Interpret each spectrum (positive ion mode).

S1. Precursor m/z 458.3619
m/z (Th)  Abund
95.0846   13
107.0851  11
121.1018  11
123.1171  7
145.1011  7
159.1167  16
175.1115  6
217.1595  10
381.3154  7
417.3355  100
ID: Composition C29H48NO3+; not identified further. This ion alone may not settle the call. Confidence 0.95. It comes off at 804 s.
Fragment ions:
95.0846: C7H11+
107.0851: C8H11+
121.1018: C9H13+
123.1171: C9H15+
145.1011: C11H13+
159.1167: C12H15+
175.1115: C12H15O+
381.3154: C27H41O+ (C2H7NO2 lost)
417.3355: C27H45O3+ (C2H3N lost)

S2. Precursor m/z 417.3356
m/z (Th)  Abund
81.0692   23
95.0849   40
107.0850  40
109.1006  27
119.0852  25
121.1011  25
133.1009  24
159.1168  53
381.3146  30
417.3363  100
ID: Composition C27H45O3+; not identified further. Confidence 1.00. It comes off at 808 s.
Fragment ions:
81.0692: C6H9+
95.0849: C7H11+
107.0850: C8H11+
109.1006: C8H13+
119.0852: C9H11+
121.1011: C9H13+
133.1009: C10H13+
159.1168: C12H15+
381.3146: C27H41O+ (2 H2O lost)
417.3363: precursor

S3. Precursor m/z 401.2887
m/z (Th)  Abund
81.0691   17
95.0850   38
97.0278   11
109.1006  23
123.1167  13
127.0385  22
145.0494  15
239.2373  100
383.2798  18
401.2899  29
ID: Composition C22H41O6+; not identified further. Confidence 1.00. It comes off at 814 s.
Fragment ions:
81.0691: C6H9+
95.0850: C7H11+
97.0278: C5H5O2+
109.1006: C8H13+
123.1167: C9H15+
127.0385: C6H7O3+
145.0494: C6H9O4+
239.2373: C16H31O+ (C6H10O5 lost)
383.2798: C22H39O5+ (H2O lost)
401.2899: precursor

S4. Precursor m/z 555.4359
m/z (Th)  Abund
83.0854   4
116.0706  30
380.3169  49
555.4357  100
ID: Composition C31H59N2O6+; not identified further. Confidence 0.93. It comes off at 817 s.
Fragment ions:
83.0854: C6H11+
116.0706: C5H10NO2+
380.3169: C23H42NO3+ (C8H17NO3 lost)
555.4357: precursor

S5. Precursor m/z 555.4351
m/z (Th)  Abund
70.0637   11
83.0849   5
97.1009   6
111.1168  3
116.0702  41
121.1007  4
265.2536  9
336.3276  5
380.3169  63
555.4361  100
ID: Composition C31H59N2O6+; not identified further. Confidence 0.93. It comes off at 832 s.
Fragment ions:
83.0849: C6H11+
97.1009: C7H13+
111.1168: C8H15+
116.0702: C5H10NO2+
121.1007: C9H13+
380.3169: C23H42NO3+ (C8H17NO3 lost)
555.4361: precursor

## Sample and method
Organism or sample type: Acanthophora
Instrument: impact II
Preparation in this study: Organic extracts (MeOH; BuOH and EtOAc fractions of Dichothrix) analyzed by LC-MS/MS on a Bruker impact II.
Project: Sea Urchin Feeding studies
